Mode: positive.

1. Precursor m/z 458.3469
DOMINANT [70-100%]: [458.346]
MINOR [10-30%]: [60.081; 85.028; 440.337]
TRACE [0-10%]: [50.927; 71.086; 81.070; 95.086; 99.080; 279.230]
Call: CAR 18:1;O2, C25H47NO6, [M+H]+; acylcarnitine by its class-specific fragments. Only the carbons, unsaturation and extra oxygens of the chain are known. It comes off at 717 s.
Fragment ions: 458.346: C25H48NO6+ (precursor); 440.337: C25H46NO5+ (loss of H2O); 279.230: C18H31O2+ (loss of C7H17NO4); 99.080: C6H11O+; 95.086: C7H11+; 85.028: C4H5O2+; 81.070: C6H9+; 71.086: C5H11+; 60.081: C3H10N+

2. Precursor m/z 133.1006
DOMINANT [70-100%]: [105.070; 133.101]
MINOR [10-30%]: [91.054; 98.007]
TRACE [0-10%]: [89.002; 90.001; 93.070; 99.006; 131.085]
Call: Composition C10H13+; not identified further. (p = 1.00). It comes off at 812 s.
Fragment ions: 133.101: C10H13+ (precursor); 105.070: C8H9+ (loss of C2H4); 93.070: C7H9+ (loss of C3H4); 91.054: C7H7+ (loss of C3H6)

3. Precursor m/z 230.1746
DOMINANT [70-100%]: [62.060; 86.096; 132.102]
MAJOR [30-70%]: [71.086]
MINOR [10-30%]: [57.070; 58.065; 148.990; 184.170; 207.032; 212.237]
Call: Likely formula C12H23NO3 ([M+H]+, ion C12H24NO3+). (p = 0.95). It comes off at 807 s.
Fragment ions: 184.170: C11H22NO+ (loss of CH2O2); 132.102: C6H14NO2+ (loss of C6H10O); 86.096: C5H12N+ (loss of C7H12O3); 71.086: C5H11+ (loss of C7H13NO3); 62.060: C2H8NO+ (loss of C10H16O2); 58.065: C3H8N+ (loss of C9H16O3); 57.070: C4H9+ (loss of C8H15NO3)

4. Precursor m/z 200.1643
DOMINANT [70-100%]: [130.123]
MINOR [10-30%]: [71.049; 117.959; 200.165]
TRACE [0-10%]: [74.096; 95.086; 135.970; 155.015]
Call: Likely formula C11H21NO2 ([M+H]+, ion C11H22NO2+). (p = 0.91). It comes off at 804 s.
Fragment ions: 200.165: C11H22NO2+ (precursor); 130.123: C7H16NO+ (loss of C4H6O); 71.049: C4H7O+ (loss of C7H15NO)

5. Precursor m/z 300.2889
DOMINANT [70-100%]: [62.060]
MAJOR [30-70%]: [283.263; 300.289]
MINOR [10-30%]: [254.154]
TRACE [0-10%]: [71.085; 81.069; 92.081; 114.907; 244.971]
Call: N-acylethanolamine; NAE 16:0; C18H37NO2; [M+H]+. The spectrum gives chain length, not branching or attachment site. It comes off at 827 s.
Fragment ions: 300.289: C18H38NO2+ (precursor); 283.263: C18H35O2+ (loss of NH3); 81.069: C6H9+; 71.085: C5H11+; 62.060: C2H8NO+

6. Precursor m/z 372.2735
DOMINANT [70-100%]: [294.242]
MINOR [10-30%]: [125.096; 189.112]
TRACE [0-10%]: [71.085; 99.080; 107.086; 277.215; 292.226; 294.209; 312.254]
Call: Ion formula probably C20H38NO5+. (p = 0.85). It comes off at 721 s.
Fragment ions: 312.254: C18H34NO3+ (loss of C2H4O2); 294.242: C18H32NO2+ (loss of C2H6O3); 292.226: C18H30NO2+ (loss of C2H8O3); 277.215: C18H29O2+ (loss of C2H9NO3); 189.112: C9H17O4+ (loss of C11H21NO); 125.096: C8H13O+; 99.080: C6H11O+; 71.085: C5H11+

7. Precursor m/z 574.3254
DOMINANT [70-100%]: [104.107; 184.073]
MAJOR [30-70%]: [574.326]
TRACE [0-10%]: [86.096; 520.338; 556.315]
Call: Composition C26H54ClNO8P+; not identified further. (p = 0.90). It comes off at 844 s.
Ranked candidates for C26H54ClNO8P [M]+: 14% CCCCCCCCC(O)C(Cl)CCCCCCCC(=O)OC(CO)CO[P+]([O-])(O)OCC[N+](C)(C)C; 86% none of these
Fragment ions: 574.326: C26H54ClNO8P+ (precursor); 556.315: C26H52ClNO7P+ (loss of H2O); 520.338: C26H51NO7P+ (loss of H3ClO); 104.107: C5H14NO+; 86.096: C5H12N+

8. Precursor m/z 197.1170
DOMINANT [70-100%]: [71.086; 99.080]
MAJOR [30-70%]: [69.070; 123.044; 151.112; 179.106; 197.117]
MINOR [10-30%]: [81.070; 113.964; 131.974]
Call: Likely formula C11H16O3 ([M+H]+, ion C11H17O3+). (p = 0.94). It comes off at 819 s.
Fragment ions: 197.117: C11H17O3+ (precursor); 179.106: C11H15O2+ (loss of H2O); 151.112: C10H15O+ (loss of CH2O2); 123.044: C7H7O2+ (loss of C4H10O); 99.080: C6H11O+ (loss of C5H6O2); 81.070: C6H9+ (loss of C5H8O3); 71.086: C5H11+ (loss of C6H6O3); 69.070: C5H9+ (loss of C6H8O3)

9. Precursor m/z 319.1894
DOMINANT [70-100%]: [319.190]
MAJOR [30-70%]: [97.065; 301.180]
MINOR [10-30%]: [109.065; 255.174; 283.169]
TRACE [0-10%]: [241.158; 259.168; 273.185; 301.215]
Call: Composition C19H27O4+; not identified further. (p = 1.00). It comes off at 778 s.
Fragment ions: 319.190: C19H27O4+ (precursor); 301.180: C19H25O3+ (loss of H2O); 283.169: C19H23O2+ (loss of 2 H2O); 273.185: C18H25O2+ (loss of CH2O2); 259.168: C17H23O2+ (loss of C2H4O2); 255.174: C18H23O+ (loss of CH2O2 + H2O); 241.158: C17H21O+ (loss of C2H6O3); 109.065: C7H9O+; 97.065: C6H9O+

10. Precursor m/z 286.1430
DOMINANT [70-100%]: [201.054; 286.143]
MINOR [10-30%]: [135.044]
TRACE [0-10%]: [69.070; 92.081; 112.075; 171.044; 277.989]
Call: Putatively Piperine (C17H19NO3, [M+H]+): O=C(C=CC=Cc1ccc2c(c1)OCO2)N1CCCCC1. It comes off at 846 s.
Fragment ions: 286.143: C17H20NO3+ (precursor); 201.054: C12H9O3+ (loss of C5H11N); 171.044: C11H7O2+ (loss of C6H13NO); 135.044: C8H7O2+ (loss of C9H13NO); 112.075: C6H10NO+ (loss of C11H10O2); 69.070: C5H9+

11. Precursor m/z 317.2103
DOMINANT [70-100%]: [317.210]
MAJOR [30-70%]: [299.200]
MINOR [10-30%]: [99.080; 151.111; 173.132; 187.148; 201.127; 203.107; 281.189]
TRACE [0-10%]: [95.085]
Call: Composition C20H29O3+; not identified further. (p = 1.00). It comes off at 829 s.
Fragment ions: 317.210: C20H29O3+ (precursor); 299.200: C20H27O2+ (loss of H2O); 281.189: C20H25O+ (loss of 2 H2O); 203.107: C13H15O2+ (loss of C7H14O); 201.127: C14H17O+ (loss of C6H12O2); 187.148: C14H19+ (loss of C6H10O3); 173.132: C13H17+ (loss of C7H12O3); 151.111: C10H15O+ (loss of C10H14O2); 99.080: C6H11O+; 95.085: C7H11+

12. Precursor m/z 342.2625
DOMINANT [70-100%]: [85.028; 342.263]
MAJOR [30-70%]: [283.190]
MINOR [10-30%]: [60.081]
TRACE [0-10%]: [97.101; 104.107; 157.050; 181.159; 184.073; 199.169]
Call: acylcarnitine; CAR 12:1; C19H35NO4; [M+H]+. Double-bond position and branching are not determined. It comes off at 803 s.
Fragment ions: 342.263: C19H36NO4+ (precursor); 283.190: C16H27O4+ (loss of C3H9N); 199.169: C12H23O2+ (loss of C7H13NO2); 181.159: C12H21O+ (loss of C7H15NO3); 157.050: C7H9O4+ (loss of C12H27N); 104.107: C5H14NO+; 97.101: C7H13+; 85.028: C4H5O2+; 60.081: C3H10N+

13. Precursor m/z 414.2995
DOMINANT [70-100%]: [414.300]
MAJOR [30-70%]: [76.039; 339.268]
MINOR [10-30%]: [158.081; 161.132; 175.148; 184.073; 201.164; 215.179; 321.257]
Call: Composition C26H40NO3+; not identified further. (p = 1.00). It comes off at 829 s.
Fragment ions: 414.300: C26H40NO3+ (precursor); 339.268: C24H35O+ (loss of C2H5NO2); 321.257: C24H33+ (loss of C2H7NO3); 215.179: C16H23+ (loss of C10H17NO3); 201.164: C15H21+; 175.148: C13H19+; 161.132: C12H17+; 158.081: C7H12NO3+; 76.039: C2H6NO2+

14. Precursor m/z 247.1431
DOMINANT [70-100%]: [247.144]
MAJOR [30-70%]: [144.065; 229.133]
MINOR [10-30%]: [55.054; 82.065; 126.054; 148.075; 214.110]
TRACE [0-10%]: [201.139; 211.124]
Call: Composition C14H19N2O2+; not identified further. (p = 0.98). It comes off at 774 s.
Fragment ions: 247.144: C14H19N2O2+ (precursor); 229.133: C14H17N2O+ (loss of H2O); 214.110: C13H14N2O+•; 201.139: C13H17N2+ (loss of CH2O2); 148.075: C9H10NO+ (loss of C5H9NO); 126.054: C6H8NO2+ (loss of C8H11N); 82.065: C5H8N+ (loss of C9H11NO2); 55.054: C4H7+ (loss of C10H12N2O2)

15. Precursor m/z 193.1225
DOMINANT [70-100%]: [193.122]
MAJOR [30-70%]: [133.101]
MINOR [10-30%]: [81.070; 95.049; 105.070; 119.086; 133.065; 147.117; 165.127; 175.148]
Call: Composition C12H17O2+; not identified further. (p = 1.00). It comes off at 814 s.
Fragment ions: 193.122: C12H17O2+ (precursor); 165.127: C11H17O+ (loss of CO); 147.117: C11H15+ (loss of CH2O2); 133.101: C10H13+ (loss of C2H4O2); 133.065: C9H9O+ (loss of C3H8O); 119.086: C9H11+ (loss of C3H6O2); 105.070: C8H9+ (loss of C4H8O2); 95.049: C6H7O+ (loss of C6H10O); 81.070: C6H9+ (loss of C6H8O2)

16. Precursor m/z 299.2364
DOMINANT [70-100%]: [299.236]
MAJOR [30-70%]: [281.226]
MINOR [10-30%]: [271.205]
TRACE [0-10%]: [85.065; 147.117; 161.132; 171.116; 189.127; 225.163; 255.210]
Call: Composition C21H31O+; not identified further. Class: Steroids and steroid derivatives. (p = 1.00). It comes off at 776 s.
Fragment ions: 299.236: C21H31O+ (precursor); 281.226: C21H29+ (loss of H2O); 271.205: C19H27O+ (loss of C2H4); 255.210: C19H27+ (loss of C2H4O); 225.163: C17H21+ (loss of C4H10O); 189.127: C13H17O+ (loss of C8H14); 171.116: C13H15+ (loss of C8H16O); 161.132: C12H17+ (loss of C9H14O); 147.117: C11H15+ (loss of C10H16O); 85.065: C5H9O+

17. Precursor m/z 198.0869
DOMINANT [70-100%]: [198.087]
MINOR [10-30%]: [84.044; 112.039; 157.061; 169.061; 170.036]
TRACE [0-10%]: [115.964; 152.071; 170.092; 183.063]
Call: Composition C8H12N3O3+; not identified further. (p = 0.96). It comes off at 746 s.
Fragment ions: 198.087: C8H12N3O3+ (precursor); 170.092: C7H12N3O2+ (loss of CO); 169.061: C7H9N2O3+ (loss of CH3N); 157.061: C6H9N2O3+ (loss of C2H3N); 112.039: C5H6NO2+ (loss of C3H6N2O); 84.044: C4H6NO+ (loss of C4H6N2O2)

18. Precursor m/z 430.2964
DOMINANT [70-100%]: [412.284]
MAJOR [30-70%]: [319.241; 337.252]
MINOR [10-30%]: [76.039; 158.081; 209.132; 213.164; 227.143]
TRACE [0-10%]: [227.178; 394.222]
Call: C26H43NO6, seen as [M+H-2H2O]+. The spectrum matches glycocholic acid, OC1CCC2(C)C(C1)CC(O)C1C2CC(O)C2(C)C(C(C)CCC(=O)NCC(=O)O)CCC12 (MSI level 2). It comes off at 796 s.
Fragment ions: 412.284: C26H38NO3+ (loss of H2O); 337.252: C24H33O+ (loss of C2H7NO3); 319.241: C24H31+ (loss of C2H9NO4); 227.143: C16H19O+; 213.164: C16H21+; 209.132: C16H17+; 158.081: C7H12NO3+; 76.039: C2H6NO2+

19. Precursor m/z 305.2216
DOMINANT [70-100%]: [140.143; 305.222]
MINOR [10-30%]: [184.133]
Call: Likely formula C18H28N2O2 ([M+H]+, ion C18H29N2O2+). (p = 0.94). It comes off at 749 s.
Ranked candidates for C18H28N2O2 [M+H]+: 22% CCCCN1CCCCC1C(=O)Nc1c(C)cc(O)cc1C; 3% CCCC[N+]1([O-])CCCCC1C(=O)Nc1c(C)cccc1C; 75% none of these
Fragment ions: 305.222: C18H29N2O2+ (precursor); 184.133: C10H18NO2+ (loss of C8H11N); 140.143: C9H18N+ (loss of C9H11NO2)

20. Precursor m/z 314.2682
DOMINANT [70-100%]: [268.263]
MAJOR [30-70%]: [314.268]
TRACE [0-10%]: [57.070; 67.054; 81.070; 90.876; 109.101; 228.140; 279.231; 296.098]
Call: Composition C18H36NO3+; not identified further. (p = 0.98). It comes off at 842 s.
Fragment ions: 314.268: C18H36NO3+ (precursor); 279.231: C18H31O2+ (loss of H2O + NH3); 268.263: C17H34NO+ (loss of CH2O2); 109.101: C8H13+; 81.070: C6H9+; 57.070: C4H9+

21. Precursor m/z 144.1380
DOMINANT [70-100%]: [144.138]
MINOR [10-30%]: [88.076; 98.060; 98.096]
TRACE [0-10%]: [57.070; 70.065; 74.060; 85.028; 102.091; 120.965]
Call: Likely formula C8H17NO ([M+H]+, ion C8H18NO+). (p = 0.98). It comes off at 785 s.
Ranked candidates for C8H17NO [M+H]+: 49% Octanamide, CCCCCCCC(N)=O; 51% none of these
Fragment ions: 144.138: C8H18NO+ (precursor); 102.091: C5H12NO+ (loss of C3H6); 98.096: C6H12N+ (loss of C2H6O); 88.076: C4H10NO+ (loss of C4H8); 74.060: C3H8NO+ (loss of C5H10); 70.065: C4H8N+ (loss of C4H10O); 57.070: C4H9+ (loss of C4H9NO)

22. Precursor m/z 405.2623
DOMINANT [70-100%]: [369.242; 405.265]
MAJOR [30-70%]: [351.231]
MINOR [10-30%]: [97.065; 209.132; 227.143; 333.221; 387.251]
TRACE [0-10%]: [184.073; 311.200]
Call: Composition C24H37O5+; not identified further. (p = 1.00). It comes off at 798 s.
Fragment ions: 405.265: C24H37O5+ (precursor); 369.242: C24H33O3+ (loss of 2 H2O); 351.231: C24H31O2+ (loss of 3 H2O); 333.221: C24H29O+ (loss of H8O4); 311.200: C21H27O2+ (loss of C3H10O3); 227.143: C16H19O+ (loss of C8H18O4); 209.132: C16H17+ (loss of C8H20O5); 97.065: C6H9O+

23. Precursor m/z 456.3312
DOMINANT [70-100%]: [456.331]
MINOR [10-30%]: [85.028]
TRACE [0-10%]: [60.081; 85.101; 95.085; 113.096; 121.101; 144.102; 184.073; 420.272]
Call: acylcarnitine; CAR 18:2;O2; C25H45NO6; [M+H]+. Only the carbons, unsaturation and extra oxygens of the chain are known. It comes off at 799 s.
Fragment ions: 456.331: C25H46NO6+ (precursor); 184.073: C9H12O4+•; 144.102: C7H14NO2+; 121.101: C9H13+; 113.096: C7H13O+; 95.085: C7H11+; 85.101: C6H13+; 85.028: C4H5O2+; 60.081: C3H10N+

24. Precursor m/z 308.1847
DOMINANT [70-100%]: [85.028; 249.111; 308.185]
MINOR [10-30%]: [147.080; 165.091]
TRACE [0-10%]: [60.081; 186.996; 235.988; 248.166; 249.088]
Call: Composition C17H26NO4+; not identified further. (p = 1.00). It comes off at 691 s.
Fragment ions: 308.185: C17H26NO4+ (precursor); 249.111: C14H17O4+ (loss of C3H9N); 165.091: C10H13O2+ (loss of C7H13NO2); 147.080: C10H11O+ (loss of C7H15NO3); 85.028: C4H5O2+; 60.081: C3H10N+

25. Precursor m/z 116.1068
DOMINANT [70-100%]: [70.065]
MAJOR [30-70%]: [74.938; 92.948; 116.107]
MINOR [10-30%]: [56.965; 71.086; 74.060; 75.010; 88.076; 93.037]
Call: Composition C6H14NO+; not identified further. (p = 1.00). It comes off at 703 s.
Fragment ions: 116.107: C6H14NO+ (precursor); 88.076: C4H10NO+ (loss of C2H4); 74.060: C3H8NO+ (loss of C3H6); 71.086: C5H11+ (loss of CH3NO); 70.065: C4H8N+ (loss of C2H6O)

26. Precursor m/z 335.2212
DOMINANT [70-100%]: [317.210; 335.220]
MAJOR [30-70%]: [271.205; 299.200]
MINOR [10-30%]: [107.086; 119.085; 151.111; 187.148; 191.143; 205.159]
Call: Composition C20H31O4+; not identified further. (p = 1.00). It comes off at 818 s.
Fragment ions: 335.220: C20H31O4+ (precursor); 317.210: C20H29O3+ (loss of H2O); 299.200: C20H27O2+ (loss of 2 H2O); 271.205: C19H27O+ (loss of CH2O2 + H2O); 205.159: C14H21O+ (loss of C6H10O3); 191.143: C13H19O+ (loss of C7H12O3); 187.148: C14H19+ (loss of C6H12O4); 151.111: C10H15O+ (loss of C10H16O3); 119.085: C9H11+; 107.086: C8H11+

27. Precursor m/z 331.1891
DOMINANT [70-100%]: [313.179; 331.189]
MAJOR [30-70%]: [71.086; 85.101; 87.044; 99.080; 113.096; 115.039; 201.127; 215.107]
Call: Composition C20H27O4+; not identified further. (p = 0.99). It comes off at 816 s.
Fragment ions: 331.189: C20H27O4+ (precursor); 313.179: C20H25O3+ (loss of H2O); 215.107: C14H15O2+ (loss of C6H12O2); 201.127: C14H17O+ (loss of C6H10O3); 115.039: C5H7O3+; 113.096: C7H13O+; 99.080: C6H11O+; 87.044: C4H7O2+; 85.101: C6H13+; 71.086: C5H11+

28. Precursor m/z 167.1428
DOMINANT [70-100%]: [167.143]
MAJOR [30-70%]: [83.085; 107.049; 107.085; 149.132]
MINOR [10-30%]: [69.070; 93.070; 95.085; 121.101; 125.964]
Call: Composition C11H19O+; not identified further. (p = 1.00). It comes off at 822 s.
Fragment ions: 167.143: C11H19O+ (precursor); 149.132: C11H17+ (loss of H2O); 121.101: C9H13+ (loss of C2H6O); 107.085: C8H11+ (loss of C3H8O); 95.085: C7H11+ (loss of C4H8O); 93.070: C7H9+ (loss of C4H10O); 83.085: C6H11+ (loss of C5H8O); 69.070: C5H9+ (loss of C6H10O)

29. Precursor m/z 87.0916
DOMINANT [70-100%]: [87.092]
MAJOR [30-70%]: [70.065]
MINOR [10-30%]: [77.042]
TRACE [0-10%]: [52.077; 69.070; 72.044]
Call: Likely formula C4H10N2 ([M+H]+, ion C4H11N2+). (p = 0.97). It comes off at 831 s.
Ranked candidates for C4H10N2 [M+H]+: 34% Piperazine, C1CNCCN1; 11% butanimidamide, CCCC(=N)N; 55% none of these
Fragment ions: 87.092: C4H11N2+ (precursor); 70.065: C4H8N+ (loss of NH3)

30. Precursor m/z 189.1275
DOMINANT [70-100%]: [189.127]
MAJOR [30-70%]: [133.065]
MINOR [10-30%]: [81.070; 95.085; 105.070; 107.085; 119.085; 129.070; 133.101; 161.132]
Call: Composition C13H17O+; not identified further. (p = 1.00). It comes off at 813 s.
Fragment ions: 189.127: C13H17O+ (precursor); 161.132: C12H17+ (loss of CO); 133.101: C10H13+ (loss of C3H4O); 133.065: C9H9O+ (loss of C4H8); 129.070: C10H9+ (loss of C3H8O); 119.085: C9H11+ (loss of C4H6O); 107.085: C8H11+ (loss of C5H6O); 105.070: C8H9+ (loss of C5H8O); 95.085: C7H11+ (loss of C6H6O); 81.070: C6H9+ (loss of C7H8O)

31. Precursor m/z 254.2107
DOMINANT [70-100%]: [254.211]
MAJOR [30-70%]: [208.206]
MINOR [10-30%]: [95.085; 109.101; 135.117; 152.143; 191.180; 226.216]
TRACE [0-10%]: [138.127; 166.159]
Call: Composition C15H28NO2+; not identified further. (p = 0.99). It comes off at 822 s.
Fragment ions: 254.211: C15H28NO2+ (precursor); 226.216: C14H28NO+ (loss of CO); 208.206: C14H26N+ (loss of CH2O2); 191.180: C14H23+ (loss of CH5NO2); 166.159: C11H20N+ (loss of C4H8O2); 152.143: C10H18N+ (loss of C5H10O2); 138.127: C9H16N+ (loss of C6H12O2); 135.117: C10H15+ (loss of C5H13NO2); 109.101: C8H13+ (loss of C7H15NO2); 95.085: C7H11+ (loss of C8H17NO2)

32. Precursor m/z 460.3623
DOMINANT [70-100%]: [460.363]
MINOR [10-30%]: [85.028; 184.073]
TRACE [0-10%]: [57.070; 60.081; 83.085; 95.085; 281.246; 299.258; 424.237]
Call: Lipid: CAR 18:0;O2 (C25H49NO6, [M+H]+). The places of the oxygens and of any double bond are not determined. It comes off at 801 s.
Fragment ions: 460.363: C25H50NO6+ (precursor); 299.258: C18H35O3+ (loss of C7H15NO3); 184.073: C9H12O4+•; 95.085: C7H11+; 85.028: C4H5O2+; 83.085: C6H11+; 60.081: C3H10N+; 57.070: C4H9+

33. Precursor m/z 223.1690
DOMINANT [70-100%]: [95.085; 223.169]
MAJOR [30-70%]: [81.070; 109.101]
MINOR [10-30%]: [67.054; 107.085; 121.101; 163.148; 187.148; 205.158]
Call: Composition C14H23O2+; not identified further. (p = 1.00). It comes off at 828 s.
Fragment ions: 223.169: C14H23O2+ (precursor); 205.158: C14H21O+ (loss of H2O); 187.148: C14H19+ (loss of 2 H2O); 163.148: C12H19+ (loss of C2H4O2); 121.101: C9H13+ (loss of C5H10O2); 109.101: C8H13+ (loss of C6H10O2); 107.085: C8H11+ (loss of C6H12O2); 95.085: C7H11+ (loss of C7H12O2); 81.070: C6H9+ (loss of C8H14O2); 67.054: C5H7+ (loss of C9H16O2)

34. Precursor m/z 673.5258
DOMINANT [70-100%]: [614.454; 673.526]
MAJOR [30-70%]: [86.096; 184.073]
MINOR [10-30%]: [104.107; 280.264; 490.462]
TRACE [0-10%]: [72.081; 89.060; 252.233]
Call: Lipid SM 32:2;O2 (C37H73N2O6P, [M+H]+); chains and positions are not fixed. (p = 0.93). It comes off at 845 s.
Fragment ions: 673.526: C37H74N2O6P+ (precursor); 614.454: C34H65NO6P+ (loss of C3H9N); 490.462: C32H60NO2+ (loss of C5H14NO4P); 252.233: C16H30NO+; 184.073: C5H15NO4P+; 104.107: C5H14NO+; 86.096: C5H12N+; 72.081: C4H10N+

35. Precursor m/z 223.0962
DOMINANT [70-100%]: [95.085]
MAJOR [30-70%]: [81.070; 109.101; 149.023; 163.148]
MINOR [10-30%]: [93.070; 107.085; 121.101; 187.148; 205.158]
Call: Likely formula C12H14O4 ([M+H]+, ion C12H15O4+). Class: Benzene and substituted derivatives. (p = 0.97). It comes off at 812 s.
Ranked candidates for C12H14O4 [M+H]+: 30% Diethyl phthalate, CCOC(=O)c1ccccc1C(=O)OCC; 18% Monobutyl phthalate, CCCCOC(=O)c1ccccc1C(=O)O; 52% none of these
Fragment ions: 149.023: C8H5O3+ (loss of C4H10O); 121.101: C9H13+ (loss of C3H2O4); 109.101: C8H13+ (loss of C4H2O4); 107.085: C8H11+ (loss of C4H4O4); 95.085: C7H11+ (loss of C5H4O4); 93.070: C7H9+ (loss of C5H6O4); 81.070: C6H9+ (loss of C6H6O4)

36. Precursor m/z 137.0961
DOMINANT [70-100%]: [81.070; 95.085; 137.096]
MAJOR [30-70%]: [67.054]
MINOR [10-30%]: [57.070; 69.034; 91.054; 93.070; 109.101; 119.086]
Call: Composition C9H13O+; not identified further. (p = 1.00). It comes off at 745 s.
Ranked candidates for C9H12O [M+H]+: 5% 4-Ethyl-2-methylphenol, CCc1ccc(O)c(C)c1; 4% 2-Ethyl-6-methylphenol, CCc1cccc(C)c1O; 4% Cc1ccc(C(C)O)cc1; 3% 2-Ethyl-4-methylphenol, CCc1cc(C)ccc1O; 84% none of these
Fragment ions: 137.096: C9H13O+ (precursor); 119.086: C9H11+ (loss of H2O); 109.101: C8H13+ (loss of CO); 95.085: C7H11+ (loss of C2H2O); 93.070: C7H9+ (loss of C2H4O); 91.054: C7H7+ (loss of C2H6O); 81.070: C6H9+ (loss of C3H4O); 69.034: C4H5O+ (loss of C5H8); 67.054: C5H7+ (loss of C4H6O); 57.070: C4H9+ (loss of C5H4O)

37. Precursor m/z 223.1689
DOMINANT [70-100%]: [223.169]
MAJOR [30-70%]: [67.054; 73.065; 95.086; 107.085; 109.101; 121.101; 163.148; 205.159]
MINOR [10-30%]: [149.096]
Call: Composition C14H23O2+; not identified further. (p = 1.00). It comes off at 707 s.
Fragment ions: 223.169: C14H23O2+ (precursor); 205.159: C14H21O+ (loss of H2O); 163.148: C12H19+ (loss of C2H4O2); 149.096: C10H13O+ (loss of C4H10O); 121.101: C9H13+ (loss of C5H10O2); 109.101: C8H13+ (loss of C6H10O2); 107.085: C8H11+ (loss of C6H12O2); 95.086: C7H11+ (loss of C7H12O2); 73.065: C4H9O+ (loss of C10H14O); 67.054: C5H7+ (loss of C9H16O2)

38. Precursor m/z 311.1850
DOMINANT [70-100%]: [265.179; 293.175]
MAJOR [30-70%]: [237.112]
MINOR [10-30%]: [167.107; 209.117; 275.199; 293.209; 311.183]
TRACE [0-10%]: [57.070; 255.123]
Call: Composition C17H27O5+; not identified further. (p = 0.94). It comes off at 838 s.
Fragment ions: 311.183: C17H27O5+ (precursor); 293.175: C17H25O4+ (loss of H2O); 265.179: C16H25O3+ (loss of CH2O2); 255.123: C13H19O5+ (loss of C4H8); 237.112: C13H17O4+ (loss of C4H10O); 209.117: C12H17O3+ (loss of C5H10O2); 167.107: C10H15O2+ (loss of C7H12O3); 57.070: C4H9+

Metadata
Species: Homo sapiens
Run details: method: LC-MS/MS positive, data-dependent MS2 setting IE2; material: cord serum
Study: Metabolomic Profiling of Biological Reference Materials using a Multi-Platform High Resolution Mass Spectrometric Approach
